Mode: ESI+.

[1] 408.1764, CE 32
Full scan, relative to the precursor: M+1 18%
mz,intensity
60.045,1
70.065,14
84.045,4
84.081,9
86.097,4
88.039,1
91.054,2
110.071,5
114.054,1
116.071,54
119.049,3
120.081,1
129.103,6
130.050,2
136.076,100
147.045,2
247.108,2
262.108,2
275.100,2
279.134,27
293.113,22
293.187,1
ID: Likely formula C19H25N3O7 ([M+H]+, ion C19H26N3O7+). RT = 5.3 min.
Ranked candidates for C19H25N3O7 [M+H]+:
- NC(CCC(=O)NC(Cc1ccc(O)cc1)C(=O)N1CCCC1C(=O)O)C(=O)O (in silico) (0.13)
- Tyr-Glu-Pro, NC(Cc1ccc(O)cc1)C(=O)NC(CCC(=O)O)C(=O)N1CCCC1C(=O)O (0.04)
- something else (0.83)
Annotated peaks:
- 70.065 C4H8N+
- 84.045 C4H6NO+
- 84.081 C5H10N+
- 110.071 C5H8N3+
- 116.071 C5H10NO2+
- 129.103 C6H13N2O+
- 136.076 C8H10NO+
- 279.134 C14H19N2O4+
- 293.113 C14H17N2O5+

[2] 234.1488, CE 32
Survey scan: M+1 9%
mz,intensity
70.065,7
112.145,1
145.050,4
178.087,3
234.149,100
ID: Composition C14H20NO2+; not identified further. RT = 5.3 min.
Annotated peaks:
- 70.065 C4H8N+
- 178.087 C10H12NO2+
- 234.149 precursor

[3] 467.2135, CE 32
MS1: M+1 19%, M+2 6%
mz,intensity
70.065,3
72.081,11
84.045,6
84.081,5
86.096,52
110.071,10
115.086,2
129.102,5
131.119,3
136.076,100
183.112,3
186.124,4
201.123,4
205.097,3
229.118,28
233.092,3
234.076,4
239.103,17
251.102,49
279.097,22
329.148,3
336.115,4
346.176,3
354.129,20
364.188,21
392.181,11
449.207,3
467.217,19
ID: Likely formula C21H30N4O8 ([M+H]+, ion C21H31N4O8+). Class: Polypeptides. RT = 5.4 min.
Annotated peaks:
- 72.081 C4H10N+
- 84.045 C4H6NO+
- 84.081 C5H10N+
- 86.096 C5H12N+
- 110.071 C5H8N3+
- 129.102 C6H13N2O+
- 136.076 C8H10NO+
- 229.118 C10H17N2O4+
- 239.103 C11H15N2O4+
- 251.102 C12H15N2O4+
- 279.097 C13H15N2O5+
- 354.129 C15H20N3O7+
- 364.188 C18H26N3O5+
- 392.181 C19H26N3O6+
- 467.217 precursor

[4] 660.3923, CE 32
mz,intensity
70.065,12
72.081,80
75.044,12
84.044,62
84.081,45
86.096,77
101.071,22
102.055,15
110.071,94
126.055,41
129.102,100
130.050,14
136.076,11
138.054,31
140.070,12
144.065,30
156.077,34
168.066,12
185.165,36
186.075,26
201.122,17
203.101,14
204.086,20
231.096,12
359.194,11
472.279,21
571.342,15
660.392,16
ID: Likely formula C29H53N7O10 ([M+H]+, ion C29H54N7O10+). Class: Carboxylic acids and derivatives. RT = 5.4 min.
Annotated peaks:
- 70.065 C4H8N+
- 72.081 C4H10N+
- 75.044 C3H7O2+
- 84.044 C4H6NO+
- 84.081 C5H10N+
- 86.096 C5H12N+
- 101.071 C4H9N2O+
- 102.055 C4H8NO2+
- 110.071 C5H8N3+
- 126.055 C6H8NO2+
- 129.102 C6H13N2O+
- 130.050 C5H8NO3+
- 136.076 C8H10NO+
- 138.054 C7H8NO2+
- 140.070 C7H10NO2+
- 144.065 C6H10NO3+
- 156.077 C6H10N3O2+
- 168.066 C8H10NO3+
- 185.165 C10H21N2O+
- 186.075 C8H12NO4+
- 204.086 C8H14NO5+
- 231.096 C7H13N5O4+•
- 472.279 C23H40N2O8+•
- 660.392 precursor

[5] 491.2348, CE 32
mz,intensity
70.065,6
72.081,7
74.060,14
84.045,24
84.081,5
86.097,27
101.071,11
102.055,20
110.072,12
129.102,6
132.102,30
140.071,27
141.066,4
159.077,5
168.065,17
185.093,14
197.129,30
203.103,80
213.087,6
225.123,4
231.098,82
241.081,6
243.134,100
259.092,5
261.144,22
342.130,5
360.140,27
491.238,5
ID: Likely formula C20H34N4O10 ([M+H]+, ion C20H35N4O10+). Class: Polypeptides. RT = 5.4 min.
Ranked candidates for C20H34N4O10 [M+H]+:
- CC(C)CC(NC(=O)C(CCC(=O)O)NC(=O)C(CCC(=O)O)NC(=O)C(N)C(C)O)C(=O)O (in silico) (0.09)
- CCC(C)C(NC(=O)C(CCC(=O)O)NC(=O)C(CCC(=O)O)NC(=O)C(N)C(C)O)C(=O)O (in silico) (0.03)
- something else (0.88)
Annotated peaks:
- 70.065 C4H8N+
- 72.081 C4H10N+
- 74.060 C3H8NO+
- 84.045 C4H6NO+
- 84.081 C5H10N+
- 86.097 C5H12N+
- 101.071 C4H9N2O+
- 102.055 C4H8NO2+
- 110.072 C5H8N3+
- 129.102 C6H13N2O+
- 132.102 C6H14NO2+
- 140.071 C7H10NO2+
- 141.066 C6H9N2O2+
- 159.077 C6H11N2O3+
- 168.065 C8H10NO3+
- 185.093 C8H13N2O3+
- 197.129 C10H17N2O2+
- 203.103 C8H15N2O4+
- 213.087 C9H13N2O4+
- 225.123 C11H17N2O3+
- 231.098 C9H15N2O5+
- 243.134 C11H19N2O4+
- 261.144 C11H21N2O5+
- 342.130 C14H20N3O7+
- 360.140 C14H22N3O8+
- 491.238 precursor

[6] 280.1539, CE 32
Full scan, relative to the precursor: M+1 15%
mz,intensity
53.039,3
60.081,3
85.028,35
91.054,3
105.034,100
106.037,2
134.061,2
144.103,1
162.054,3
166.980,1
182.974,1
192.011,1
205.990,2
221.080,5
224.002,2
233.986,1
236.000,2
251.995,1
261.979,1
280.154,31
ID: Composition C15H22NO4+; not identified further. RT = 5.4 min.
Ranked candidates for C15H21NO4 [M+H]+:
- Phenylacetyl-carnitine, C[N+](C)(C)CC(CC(=O)[O-])OC(=O)Cc1ccccc1 (0.30)
- something else (0.70)
Annotated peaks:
- 85.028 C4H5O2+
- 105.034 C7H5O+
- 280.154 precursor

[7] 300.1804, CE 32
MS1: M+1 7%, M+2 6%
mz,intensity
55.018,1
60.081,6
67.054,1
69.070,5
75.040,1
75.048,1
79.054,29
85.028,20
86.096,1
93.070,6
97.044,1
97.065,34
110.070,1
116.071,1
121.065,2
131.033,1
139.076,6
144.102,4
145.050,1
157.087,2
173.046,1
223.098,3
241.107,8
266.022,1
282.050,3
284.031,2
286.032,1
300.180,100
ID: CAR 8:2;O, C15H25NO5, [M+H]+; acylcarnitine by its class-specific fragments. RT = 5.5 min.
Annotated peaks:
- 60.081 C3H10N+
- 69.070 C5H9+
- 79.054 C6H7+
- 85.028 C4H5O2+
- 86.096 C5H12N+
- 93.070 C7H9+
- 97.065 C6H9O+
- 121.065 C8H9O+
- 139.076 C8H11O2+
- 144.102 C7H14NO2+
- 157.087 C8H13O3+
- 241.107 C12H17O5+
- 300.180 precursor

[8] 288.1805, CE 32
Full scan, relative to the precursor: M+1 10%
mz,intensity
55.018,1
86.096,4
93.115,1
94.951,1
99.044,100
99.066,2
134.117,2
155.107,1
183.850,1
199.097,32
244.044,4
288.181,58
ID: Best ion formula, uncertain: C14H26NO5+. RT = 5.5 min.
Annotated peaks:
- 86.096 C5H12N+
- 99.044 C5H7O2+
- 199.097 C10H15O4+
- 288.181 precursor

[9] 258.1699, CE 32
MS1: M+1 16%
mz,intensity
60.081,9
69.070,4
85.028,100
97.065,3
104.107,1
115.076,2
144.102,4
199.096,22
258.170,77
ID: Fragments are those of a acylcarnitine. Mass fits CAR 6:1, C13H23NO4, as [M+H]+. RT = 5.6 min.
Annotated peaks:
- 60.081 C3H10N+
- 85.028 C4H5O2+
- 199.096 C10H15O4+
- 258.170 precursor

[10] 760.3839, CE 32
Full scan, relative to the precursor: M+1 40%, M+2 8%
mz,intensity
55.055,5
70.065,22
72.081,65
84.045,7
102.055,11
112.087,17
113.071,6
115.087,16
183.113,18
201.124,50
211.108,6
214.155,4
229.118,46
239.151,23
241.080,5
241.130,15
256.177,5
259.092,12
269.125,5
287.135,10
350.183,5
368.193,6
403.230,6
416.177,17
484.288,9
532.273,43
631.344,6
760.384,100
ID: Likely formula C31H53N9O13 ([M+H]+, ion C31H54N9O13+). RT = 5.6 min.
Annotated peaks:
- 55.055 C4H7+
- 70.065 C4H8N+
- 72.081 C4H10N+
- 84.045 C4H6NO+
- 102.055 C4H8NO2+
- 112.087 C5H10N3+
- 113.071 C5H9N2O+
- 115.087 C5H11N2O+
- 183.113 C9H15N2O2+
- 201.124 C9H17N2O3+
- 211.108 C10H15N2O3+
- 214.155 C10H20N3O2+
- 229.118 C10H17N2O4+
- 239.151 C11H19N4O2+
- 241.130 C10H17N4O3+
- 256.177 C11H22N5O2+
- 259.092 C10H15N2O6+
- 287.135 C11H19N4O5+
- 760.384 precursor

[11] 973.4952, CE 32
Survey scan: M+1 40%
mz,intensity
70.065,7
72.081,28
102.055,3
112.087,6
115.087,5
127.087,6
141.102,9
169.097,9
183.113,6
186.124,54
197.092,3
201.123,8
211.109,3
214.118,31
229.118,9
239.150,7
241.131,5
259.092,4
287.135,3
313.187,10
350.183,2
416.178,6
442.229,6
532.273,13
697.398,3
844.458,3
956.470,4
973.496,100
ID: Likely formula C40H68N12O16 ([M+H]+, ion C40H69N12O16+). Class: Polypeptides. RT = 5.6 min.
Annotated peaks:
- 70.065 C4H8N+
- 72.081 C4H10N+
- 102.055 C4H8NO2+
- 112.087 C5H10N3+
- 115.087 C5H11N2O+
- 127.087 C6H11N2O+
- 141.102 C7H13N2O+
- 169.097 C8H13N2O2+
- 183.113 C9H15N2O2+
- 186.124 C8H16N3O2+
- 197.092 C9H13N2O3+
- 201.123 C9H17N2O3+
- 211.109 C10H15N2O3+
- 214.118 C9H16N3O3+
- 229.118 C10H17N2O4+
- 239.150 C11H19N4O2+
- 241.131 C10H17N4O3+
- 259.092 C10H15N2O6+
- 287.135 C11H19N4O5+
- 956.470 C40H66N11O16+
- 973.496 precursor

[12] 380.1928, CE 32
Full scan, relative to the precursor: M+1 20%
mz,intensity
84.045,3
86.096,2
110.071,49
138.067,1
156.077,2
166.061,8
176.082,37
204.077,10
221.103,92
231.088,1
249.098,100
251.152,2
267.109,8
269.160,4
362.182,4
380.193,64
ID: Likely formula C17H25N5O5 ([M+H]+, ion C17H26N5O5+). RT = 5.6 min.
Annotated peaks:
- 110.071 C5H8N3+
- 166.061 C7H8N3O2+
- 176.082 C9H10N3O+
- 204.077 C10H10N3O2+
- 221.103 C10H13N4O2+
- 249.098 C11H13N4O3+
- 267.109 C11H15N4O4+
- 269.160 C12H21N4O3+
- 362.182 C17H24N5O4+
- 380.193 precursor

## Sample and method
Organism: Homo sapiens
Mass spectrometer: Thermo Q Exactive HF-X Orbitrap
Preparation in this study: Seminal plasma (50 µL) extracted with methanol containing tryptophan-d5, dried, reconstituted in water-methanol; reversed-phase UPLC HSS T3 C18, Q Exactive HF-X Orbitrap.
Birth outcome: Live birth
Material: seminal plasma
Clinical group: normal semen quality
Sample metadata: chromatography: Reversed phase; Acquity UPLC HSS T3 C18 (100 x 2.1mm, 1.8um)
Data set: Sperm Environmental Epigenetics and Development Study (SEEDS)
